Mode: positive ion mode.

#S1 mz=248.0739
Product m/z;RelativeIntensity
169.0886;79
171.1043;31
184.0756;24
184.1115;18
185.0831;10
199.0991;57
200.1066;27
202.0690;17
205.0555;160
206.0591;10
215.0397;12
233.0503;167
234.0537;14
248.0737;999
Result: Likely formula C13H13NO2S ([M+H]+, ion C13H14NO2S+). (p = 0.85). Eluted at 18.6 min.
Annotated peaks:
m/z 248.0737 C13H14NO2S+ (precursor)
m/z 202.0690 C12H12NS+ (loss of CH2O2)
m/z 200.1066 C13H14NO+ (loss of OS)
m/z 184.1115 C13H14N+ (loss of O2S)
m/z 184.0756 C12H10NO+ (loss of CH4OS)

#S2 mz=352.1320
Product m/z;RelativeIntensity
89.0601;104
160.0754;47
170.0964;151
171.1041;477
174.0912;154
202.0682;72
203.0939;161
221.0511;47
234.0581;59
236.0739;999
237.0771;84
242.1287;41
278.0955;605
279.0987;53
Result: Likely formula C16H21N3O4S ([M+H]+, ion C16H22N3O4S+). Likely class: Naphthalenes. (p = 0.98). Eluted at 18.9 min.
Annotated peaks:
m/z 278.0955 C13H16N3O2S+ (loss of C3H6O2)
m/z 242.1287 C14H16N3O+ (loss of C2H6O3S)
m/z 234.0581 C12H12NO2S+ (loss of C4H10N2O2)
m/z 202.0682 C12H12NS+ (loss of C4H10N2O4)
m/z 160.0754 C10H10NO+ (loss of C6H12N2O3S)

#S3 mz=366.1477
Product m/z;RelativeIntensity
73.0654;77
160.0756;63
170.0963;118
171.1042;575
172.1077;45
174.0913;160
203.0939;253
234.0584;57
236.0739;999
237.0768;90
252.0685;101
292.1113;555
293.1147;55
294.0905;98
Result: Likely formula C17H23N3O4S ([M+H]+, ion C17H24N3O4S+). Likely class: Naphthalenes. (p = 0.92). Eluted at 18.9 min.
Annotated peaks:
m/z 294.0905 C13H16N3O3S+ (loss of C4H8O)
m/z 292.1113 C14H18N3O2S+ (loss of C3H6O2)
m/z 252.0685 C12H14NO3S+ (loss of C5H10N2O)
m/z 234.0584 C12H12NO2S+ (loss of C5H12N2O2)
m/z 160.0756 C10H10NO+
m/z 73.0654 C4H9O+

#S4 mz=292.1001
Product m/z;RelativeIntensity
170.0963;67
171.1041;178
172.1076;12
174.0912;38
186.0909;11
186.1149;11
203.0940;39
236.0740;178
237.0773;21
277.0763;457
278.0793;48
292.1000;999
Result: Likely formula C15H17NO3S ([M+H]+, ion C15H18NO3S+). Likely class: Naphthalenes. (p = 0.98). Eluted at 19.0 min.
Annotated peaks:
m/z 292.1000 C15H18NO3S+ (precursor)
m/z 236.0740 C12H14NO2S+ (loss of C3H4O)

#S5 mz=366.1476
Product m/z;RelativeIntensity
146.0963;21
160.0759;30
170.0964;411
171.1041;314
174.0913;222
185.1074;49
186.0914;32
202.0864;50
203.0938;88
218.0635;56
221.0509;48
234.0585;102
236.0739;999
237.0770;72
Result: Likely formula C17H23N3O4S ([M+H]+, ion C17H24N3O4S+). Likely class: Naphthalenes. (p = 0.97). Eluted at 19.6 min.
Annotated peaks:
m/z 234.0585 C12H12NO2S+ (loss of C5H12N2O2)
m/z 218.0635 C12H12NOS+ (loss of C5H12N2O3)
m/z 202.0864 C12H12NO2+ (loss of C5H12N2O2S)
m/z 185.1074 C12H13N2+ (loss of C5H11NO4S)

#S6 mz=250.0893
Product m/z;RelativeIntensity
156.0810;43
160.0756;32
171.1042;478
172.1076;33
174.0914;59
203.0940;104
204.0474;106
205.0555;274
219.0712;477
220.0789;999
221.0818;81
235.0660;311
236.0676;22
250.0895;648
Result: Level 4: C13H15NO2S | [M+H]+. Eluted at 19.8 min.
Annotated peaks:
m/z 250.0895 C13H16NO2S+ (precursor)
m/z 220.0789 C12H14NOS+ (loss of CH2O)
m/z 204.0474 C11H10NOS+ (loss of C2H6O)
m/z 156.0810 C11H10N+ (loss of C2H6O2S)

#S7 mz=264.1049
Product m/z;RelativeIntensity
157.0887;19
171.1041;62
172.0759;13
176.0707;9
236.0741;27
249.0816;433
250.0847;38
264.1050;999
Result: Likely formula C14H17NO2S ([M+H]+, ion C14H18NO2S+). Likely class: Naphthalenes. (p = 0.97). Eluted at 20.0 min.
Annotated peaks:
m/z 264.1050 C14H18NO2S+ (precursor)
m/z 236.0741 C12H14NO2S+ (loss of C2H4)
Possible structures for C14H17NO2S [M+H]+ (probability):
0.10 5-ethylsulfonyl-N,N-dimethylnaphthalen-1-amine, CCS(=O)(=O)c1cccc2c(N(C)C)cccc12
0.03 CCS(=O)(=O)c1ccc2cc(N(C)C)ccc2c1 (in silico)
0.87 something else

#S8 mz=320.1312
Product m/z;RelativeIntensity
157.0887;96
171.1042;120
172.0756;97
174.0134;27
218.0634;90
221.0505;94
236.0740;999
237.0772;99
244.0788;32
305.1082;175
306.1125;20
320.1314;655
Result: Likely formula C17H21NO3S ([M+H]+, ion C17H22NO3S+). Likely class: Naphthalenes. (p = 0.99). Eluted at 20.3 min.
Annotated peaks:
m/z 320.1314 C17H22NO3S+ (precursor)
m/z 236.0740 C12H14NO2S+ (loss of C5H8O)
m/z 218.0634 C12H12NOS+ (loss of C5H10O2)
m/z 172.0756 C11H10NO+ (loss of C6H12O2S)
Possible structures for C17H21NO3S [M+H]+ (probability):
0.11 CC(=O)CC(C)S(=O)(=O)c1cccc2c(N(C)C)cccc12 (in silico)
0.89 something else

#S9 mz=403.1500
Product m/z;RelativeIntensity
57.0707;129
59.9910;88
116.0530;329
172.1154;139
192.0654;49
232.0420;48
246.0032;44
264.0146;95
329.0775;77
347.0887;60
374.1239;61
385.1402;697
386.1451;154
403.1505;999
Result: Formula only (level 4): C21H23FN2O3S, [M+H]+. Eluted at 20.6 min.
Annotated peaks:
m/z 403.1505 C21H24FN2O3S+ (precursor)
m/z 385.1402 C21H22FN2O2S+ (loss of H2O)
m/z 374.1239 C20H21FNO3S+ (loss of CH3N)
m/z 347.0887 C17H16FN2O3S+ (loss of C4H8)
m/z 329.0775 C17H14FN2O2S+ (loss of C4H10O)
m/z 264.0146 C12H7FNO3S+ (loss of C9H17N)
m/z 192.0654 C10H10NO3+
m/z 116.0530 C5H10NS+
m/z 59.9910 CH2NS+
m/z 57.0707 C4H9+

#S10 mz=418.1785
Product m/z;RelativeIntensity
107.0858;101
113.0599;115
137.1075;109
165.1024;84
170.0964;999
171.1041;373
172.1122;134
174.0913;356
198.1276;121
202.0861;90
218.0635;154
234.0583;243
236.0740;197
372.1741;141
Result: Likely formula C21H27N3O4S ([M+H]+, ion C21H28N3O4S+). Likely class: Naphthalenes. (p = 0.98). Eluted at 20.7 min.
Annotated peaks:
m/z 372.1741 C20H26N3O2S+ (loss of CH2O2)
m/z 234.0583 C12H12NO2S+ (loss of C9H16N2O2)
m/z 218.0635 C12H12NOS+
m/z 202.0861 C12H12NO2+
m/z 198.1276 C14H16N+
m/z 172.1122 C12H14N+
m/z 165.1024 C9H13N2O+
m/z 137.1075 C8H13N2+
m/z 113.0599 C6H9O2+
m/z 107.0858 C8H11+

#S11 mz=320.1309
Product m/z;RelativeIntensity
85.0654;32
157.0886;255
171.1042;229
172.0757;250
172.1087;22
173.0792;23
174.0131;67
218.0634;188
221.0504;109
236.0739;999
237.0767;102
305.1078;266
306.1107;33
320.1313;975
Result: Likely formula C17H21NO3S ([M+H]+, ion C17H22NO3S+). Likely class: Naphthalenes. (p = 0.99). Eluted at 21.0 min.
Annotated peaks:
m/z 320.1313 C17H22NO3S+ (precursor)
m/z 236.0739 C12H14NO2S+ (loss of C5H8O)
m/z 218.0634 C12H12NOS+ (loss of C5H10O2)
m/z 172.0757 C11H10NO+ (loss of C6H12O2S)
Possible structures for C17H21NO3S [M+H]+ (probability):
0.11 CC(=O)CC(C)S(=O)(=O)c1cccc2c(N(C)C)cccc12 (in silico)
0.89 something else

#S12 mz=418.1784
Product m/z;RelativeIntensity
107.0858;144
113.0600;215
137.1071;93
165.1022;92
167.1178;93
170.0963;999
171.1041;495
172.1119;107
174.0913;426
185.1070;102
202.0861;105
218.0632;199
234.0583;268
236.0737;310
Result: Likely formula C21H27N3O4S ([M+H]+, ion C21H28N3O4S+). Likely class: Naphthalenes. (p = 0.98). Eluted at 21.2 min.
Annotated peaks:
m/z 234.0583 C12H12NO2S+ (loss of C9H16N2O2)
m/z 202.0861 C12H12NO2+
m/z 185.1070 C12H13N2+
m/z 172.1119 C12H14N+
m/z 167.1178 C9H15N2O+
m/z 165.1022 C9H13N2O+
m/z 137.1071 C8H13N2+
m/z 113.0600 C6H9O2+
m/z 107.0858 C8H11+

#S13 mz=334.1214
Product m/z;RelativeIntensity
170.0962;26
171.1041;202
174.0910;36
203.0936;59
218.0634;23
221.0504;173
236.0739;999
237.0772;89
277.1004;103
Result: Likely formula C16H19N3O3S ([M+H]+, ion C16H20N3O3S+). Likely class: Naphthalenes. (p = 0.91). Eluted at 21.2 min.
Annotated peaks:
m/z 277.1004 C14H17N2O2S+ (loss of C2H3NO)

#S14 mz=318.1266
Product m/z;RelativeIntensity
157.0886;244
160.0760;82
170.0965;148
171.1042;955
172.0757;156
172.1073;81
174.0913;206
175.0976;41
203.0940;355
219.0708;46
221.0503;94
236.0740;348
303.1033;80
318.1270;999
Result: Likely formula C16H19N3O2S ([M+H]+, ion C16H20N3O2S+). Likely class: Naphthalenes. (p = 0.98). Eluted at 21.3 min.
Annotated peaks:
m/z 318.1270 C16H20N3O2S+ (precursor)
m/z 236.0740 C12H14NO2S+ (loss of C4H6N2)
m/z 172.0757 C11H10NO+ (loss of C5H10N2OS)
m/z 160.0760 C10H10NO+ (loss of C6H10N2OS)

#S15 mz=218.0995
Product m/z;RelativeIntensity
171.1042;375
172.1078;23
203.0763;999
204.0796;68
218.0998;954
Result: Likely formula C13H15NS ([M+H]+, ion C13H16NS+). (p = 0.99). Eluted at 21.4 min.

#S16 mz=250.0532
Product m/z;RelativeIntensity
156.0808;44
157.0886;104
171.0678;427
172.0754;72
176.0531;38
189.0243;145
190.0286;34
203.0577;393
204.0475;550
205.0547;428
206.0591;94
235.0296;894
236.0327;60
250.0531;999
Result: Likely formula C12H11NO3S ([M+H]+, ion C12H12NO3S+). (p = 0.88). Eluted at 22.2 min.
Annotated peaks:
m/z 250.0531 C12H12NO3S+ (precursor)
m/z 204.0475 C11H10NOS+ (loss of CH2O2)
m/z 176.0531 C10H10NS+ (loss of C2H2O3)
m/z 172.0754 C11H10NO+ (loss of CH2O2S)
m/z 156.0808 C11H10N+ (loss of CH2O3S)

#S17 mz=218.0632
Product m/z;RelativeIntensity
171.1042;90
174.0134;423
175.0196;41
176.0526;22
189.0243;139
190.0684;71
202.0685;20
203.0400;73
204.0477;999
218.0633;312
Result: Ion formula probably C12H12NOS+. (p = 0.69). Eluted at 22.5 min.
Annotated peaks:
m/z 218.0633 C12H12NOS+ (precursor)
m/z 204.0477 C11H10NOS+ (loss of CH2)
m/z 190.0684 C11H12NS+ (loss of CO)

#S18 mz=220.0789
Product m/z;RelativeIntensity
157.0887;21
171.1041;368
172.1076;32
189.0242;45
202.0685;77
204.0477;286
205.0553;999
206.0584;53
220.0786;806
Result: Ion formula C12H14NOS+; adduct and structure open. (p = 0.99). Eluted at 22.5 min.
Annotated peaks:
m/z 220.0786 C12H14NOS+ (precursor)
m/z 204.0477 C11H10NOS+ (loss of CH4)
m/z 202.0685 C12H12NS+ (loss of H2O)

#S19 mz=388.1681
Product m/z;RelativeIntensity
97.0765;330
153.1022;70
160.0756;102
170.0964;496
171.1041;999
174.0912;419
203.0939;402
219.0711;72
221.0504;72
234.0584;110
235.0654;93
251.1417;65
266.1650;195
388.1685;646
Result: Likely formula C20H25N3O3S ([M+H]+, ion C20H26N3O3S+). Likely class: Naphthalenes. (p = 0.90). Eluted at 22.7 min.
Annotated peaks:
m/z 388.1685 C20H26N3O3S+ (precursor)
m/z 266.1650 C17H20N3+ (loss of C3H6O3S)
m/z 234.0584 C12H12NO2S+ (loss of C8H14N2O)
m/z 160.0756 C10H10NO+
m/z 153.1022 C8H13N2O+
m/z 97.0765 C5H9N2+

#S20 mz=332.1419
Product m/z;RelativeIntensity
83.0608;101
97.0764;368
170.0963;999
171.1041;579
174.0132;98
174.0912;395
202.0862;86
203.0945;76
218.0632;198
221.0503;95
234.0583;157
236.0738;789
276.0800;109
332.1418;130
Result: Likely formula C17H21N3O2S ([M+H]+, ion C17H22N3O2S+). Likely class: Naphthalenes. (p = 0.98). Eluted at 23.1 min.
Annotated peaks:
m/z 332.1418 C17H22N3O2S+ (precursor)
m/z 276.0800 C13H14N3O2S+ (loss of C4H8)
m/z 236.0738 C12H14NO2S+ (loss of C5H8N2)
m/z 234.0583 C12H12NO2S+ (loss of C5H10N2)
m/z 218.0632 C12H12NOS+ (loss of C5H10N2O)
m/z 202.0862 C12H12NO2+ (loss of C5H10N2S)
m/z 97.0764 C5H9N2+
m/z 83.0608 C4H7N2+

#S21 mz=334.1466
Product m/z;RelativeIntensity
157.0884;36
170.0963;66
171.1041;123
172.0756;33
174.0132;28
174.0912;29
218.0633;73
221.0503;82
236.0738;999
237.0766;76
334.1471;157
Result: Likely formula C18H23NO3S ([M+H]+, ion C18H24NO3S+). Likely class: Naphthalenes. (p = 0.99). Eluted at 24.0 min.
Annotated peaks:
m/z 334.1471 C18H24NO3S+ (precursor)
m/z 236.0738 C12H14NO2S+ (loss of C6H10O)
m/z 218.0633 C12H12NOS+ (loss of C6H12O2)

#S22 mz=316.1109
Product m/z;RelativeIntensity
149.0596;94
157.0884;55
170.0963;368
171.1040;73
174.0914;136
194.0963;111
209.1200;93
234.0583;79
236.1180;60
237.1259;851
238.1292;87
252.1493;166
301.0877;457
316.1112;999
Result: Likely formula C16H17N3O2S ([M+H]+, ion C16H18N3O2S+). Likely class: Naphthalenes. (p = 0.95). Eluted at 24.8 min.
Annotated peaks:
m/z 316.1112 C16H18N3O2S+ (precursor)
m/z 252.1493 C16H18N3+ (loss of O2S)
m/z 236.1180 C15H14N3+ (loss of CH4O2S)
m/z 234.0583 C12H12NO2S+ (loss of C4H6N2)
m/z 149.0596 C9H9O2+ (loss of C7H9N3S)

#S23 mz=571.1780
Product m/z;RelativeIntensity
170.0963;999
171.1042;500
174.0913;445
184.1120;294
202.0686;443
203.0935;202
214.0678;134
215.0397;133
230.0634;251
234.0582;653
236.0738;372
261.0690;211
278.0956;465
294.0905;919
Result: No confident match or formula. Eluted at 25.5 min.

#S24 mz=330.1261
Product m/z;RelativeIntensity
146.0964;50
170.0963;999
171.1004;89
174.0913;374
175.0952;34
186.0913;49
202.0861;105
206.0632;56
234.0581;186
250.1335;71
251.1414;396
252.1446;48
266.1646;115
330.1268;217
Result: Likely formula C17H19N3O2S ([M+H]+, ion C17H20N3O2S+). Likely class: Naphthalenes. (p = 0.99). Eluted at 26.0 min.
Annotated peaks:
m/z 330.1268 C17H20N3O2S+ (precursor)
m/z 266.1646 C17H20N3+ (loss of O2S)
m/z 250.1335 C16H16N3+ (loss of CH4O2S)
m/z 234.0581 C12H12NO2S+ (loss of C5H8N2)
m/z 206.0632 C11H12NOS+ (loss of C6H8N2O)
m/z 202.0861 C12H12NO2+ (loss of C5H8N2S)
m/z 186.0913 C12H12NO+ (loss of C5H8N2OS)
m/z 146.0964 C10H12N+ (loss of C7H8N2O2S)
Possible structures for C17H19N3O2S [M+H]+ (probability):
0.15 Cc1cc(C)n(S(=O)(=O)c2cccc3c(N(C)C)cccc23)n1 (in silico)
0.85 something else

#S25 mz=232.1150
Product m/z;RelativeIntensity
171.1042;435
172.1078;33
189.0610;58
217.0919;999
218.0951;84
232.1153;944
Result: Likely formula C14H17NS ([M+H]+, ion C14H18NS+). (p = 0.92). Eluted at 26.3 min.

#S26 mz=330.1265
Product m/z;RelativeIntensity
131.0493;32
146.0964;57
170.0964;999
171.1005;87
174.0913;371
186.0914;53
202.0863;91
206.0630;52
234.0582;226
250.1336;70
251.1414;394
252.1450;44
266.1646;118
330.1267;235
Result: Likely formula C17H19N3O2S ([M+H]+, ion C17H20N3O2S+). Likely class: Naphthalenes. (p = 0.99). Eluted at 26.6 min.
Annotated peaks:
m/z 330.1267 C17H20N3O2S+ (precursor)
m/z 266.1646 C17H20N3+ (loss of O2S)
m/z 250.1336 C16H16N3+ (loss of CH4O2S)
m/z 234.0582 C12H12NO2S+ (loss of C5H8N2)
m/z 202.0863 C12H12NO2+ (loss of C5H8N2S)
m/z 186.0914 C12H12NO+ (loss of C5H8N2OS)
m/z 146.0964 C10H12N+ (loss of C7H8N2O2S)
Possible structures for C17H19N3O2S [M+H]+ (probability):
0.15 Cc1cc(C)n(S(=O)(=O)c2cccc3c(N(C)C)cccc23)n1 (in silico)
0.85 something else

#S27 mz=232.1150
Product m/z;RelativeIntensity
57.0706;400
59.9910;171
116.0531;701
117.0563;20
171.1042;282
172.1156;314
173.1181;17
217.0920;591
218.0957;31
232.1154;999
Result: Ion formula probably C14H18NS+. (p = 0.62). Eluted at 26.9 min.
Annotated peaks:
m/z 232.1154 C14H18NS+ (precursor)
m/z 116.0531 C5H10NS+ (loss of C9H8)
m/z 59.9910 CH2NS+ (loss of C13H16)
m/z 57.0706 C4H9+ (loss of C10H9NS)

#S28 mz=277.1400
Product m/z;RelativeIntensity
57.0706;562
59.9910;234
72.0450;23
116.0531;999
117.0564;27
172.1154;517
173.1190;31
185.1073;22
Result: Likely formula C12H24N2OS2 ([M+H]+, ion C12H25N2OS2+). (p = 0.93). Eluted at 27.2 min.
Annotated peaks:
m/z 172.1154 C9H18NS+ (loss of C3H7NOS)
m/z 116.0531 C5H10NS+ (loss of C7H15NOS)
m/z 59.9910 CH2NS+
m/z 57.0706 C4H9+
Possible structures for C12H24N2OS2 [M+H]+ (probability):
0.10 CCCCN(CCCC)C(=S)SC(=O)N(C)C (in silico)
0.90 something else

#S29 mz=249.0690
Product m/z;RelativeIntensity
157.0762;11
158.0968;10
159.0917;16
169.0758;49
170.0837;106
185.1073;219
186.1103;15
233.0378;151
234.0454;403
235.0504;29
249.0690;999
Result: Likely formula C12H12N2O2S ([M+H]+, ion C12H13N2O2S+). (p = 0.95). Eluted at 28.0 min.
Annotated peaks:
m/z 249.0690 C12H13N2O2S+ (precursor)
m/z 233.0378 C11H9N2O2S+ (loss of CH4)
m/z 185.1073 C12H13N2+ (loss of O2S)
m/z 169.0758 C11H9N2+ (loss of CH4O2S)

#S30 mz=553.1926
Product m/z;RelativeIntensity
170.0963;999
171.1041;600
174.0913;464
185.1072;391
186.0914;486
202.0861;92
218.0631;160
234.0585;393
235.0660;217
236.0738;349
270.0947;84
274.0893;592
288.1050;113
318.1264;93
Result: Likely formula C28H32N4O4S2 ([M+H]+, ion C28H33N4O4S2+). (p = 0.90). Eluted at 29.1 min.
Annotated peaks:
m/z 235.0660 C10H11N4OS+
m/z 234.0585 C12H12NO2S+
m/z 202.0861 C12H12NO2+
m/z 186.0914 C12H12NO+
m/z 185.1072 C12H13N2+

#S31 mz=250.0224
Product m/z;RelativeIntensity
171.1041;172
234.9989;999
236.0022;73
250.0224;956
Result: Likely formula C12H12BrN ([M+H]+, ion C12H13BrN+). Likely class: Naphthalenes. (p = 0.99). Eluted at 30.7 min.

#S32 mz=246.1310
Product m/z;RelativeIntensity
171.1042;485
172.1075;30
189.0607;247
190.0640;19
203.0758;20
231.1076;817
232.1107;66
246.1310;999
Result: Likely formula C15H19NS ([M+H]+, ion C15H20NS+). Likely class: Naphthalenes. (p = 0.96). Eluted at 31.2 min.

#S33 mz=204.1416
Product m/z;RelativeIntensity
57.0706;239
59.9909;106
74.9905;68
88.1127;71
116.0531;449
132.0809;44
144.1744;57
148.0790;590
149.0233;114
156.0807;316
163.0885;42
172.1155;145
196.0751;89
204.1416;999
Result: Likely formula C10H21NOS ([M+H]+, ion C10H22NOS+). Likely class: Organonitrogen compounds. (p = 0.96). Eluted at 32.0 min.
Annotated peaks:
m/z 204.1416 C10H22NOS+ (precursor)
m/z 172.1155 C9H18NS+ (loss of CH4O)
m/z 148.0790 C6H14NOS+ (loss of C4H8)
m/z 144.1744 C9H22N+ (loss of COS)
m/z 116.0531 C5H10NS+ (loss of C5H12O)
m/z 88.1127 C5H14N+ (loss of C5H8OS)
m/z 74.9905 C2H3OS+ (loss of C8H19N)
m/z 59.9909 CH2NS+ (loss of C9H20O)
m/z 57.0706 C4H9+ (loss of C6H13NOS)
Possible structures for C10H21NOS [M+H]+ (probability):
0.51 O-methyl N,N-dibutylcarbamothioate, CCCCN(CCCC)C(=S)OC
0.49 something else

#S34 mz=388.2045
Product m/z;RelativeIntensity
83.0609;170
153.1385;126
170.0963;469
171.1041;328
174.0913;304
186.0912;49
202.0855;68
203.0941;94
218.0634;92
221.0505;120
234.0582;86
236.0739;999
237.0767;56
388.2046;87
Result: Likely formula C21H29N3O2S ([M+H]+, ion C21H30N3O2S+). Likely class: Naphthalenes. (p = 0.91). Eluted at 34.9 min.
Annotated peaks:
m/z 388.2046 C21H30N3O2S+ (precursor)
m/z 236.0739 C12H14NO2S+ (loss of C9H16N2)
m/z 234.0582 C12H12NO2S+ (loss of C9H18N2)
m/z 218.0634 C12H12NOS+ (loss of C9H18N2O)
m/z 202.0855 C12H12NO2+ (loss of C9H18N2S)
m/z 186.0912 C12H12NO+
m/z 153.1385 C9H17N2+
m/z 83.0609 C4H7N2+

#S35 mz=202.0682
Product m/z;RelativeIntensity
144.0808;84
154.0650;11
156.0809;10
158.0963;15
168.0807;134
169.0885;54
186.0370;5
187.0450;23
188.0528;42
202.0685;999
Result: Ion formula C12H12NS+; adduct and structure open. (p = 1.00). Eluted at 40.1 min.
Annotated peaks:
m/z 202.0685 C12H12NS+ (precursor)
m/z 188.0528 C11H10NS+ (loss of CH2)
m/z 168.0807 C12H10N+ (loss of H2S)
m/z 158.0963 C11H12N+ (loss of CS)
m/z 156.0809 C11H10N+ (loss of CH2S)
m/z 154.0650 C11H8N+ (loss of CH4S)
m/z 144.0808 C10H10N+ (loss of C2H2S)

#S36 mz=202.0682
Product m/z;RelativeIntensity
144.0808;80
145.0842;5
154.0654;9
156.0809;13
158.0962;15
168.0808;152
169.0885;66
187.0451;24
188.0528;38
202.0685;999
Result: Ion formula C12H12NS+; adduct and structure open. (p = 1.00). Eluted at 40.9 min.
Annotated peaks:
m/z 202.0685 C12H12NS+ (precursor)
m/z 188.0528 C11H10NS+ (loss of CH2)
m/z 168.0808 C12H10N+ (loss of H2S)
m/z 158.0962 C11H12N+ (loss of CS)
m/z 156.0809 C11H10N+ (loss of CH2S)
m/z 154.0654 C11H8N+ (loss of CH4S)
m/z 144.0808 C10H10N+ (loss of C2H2S)

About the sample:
Source given for the study: environmental samples
Method: carbonyl derivatization
Study: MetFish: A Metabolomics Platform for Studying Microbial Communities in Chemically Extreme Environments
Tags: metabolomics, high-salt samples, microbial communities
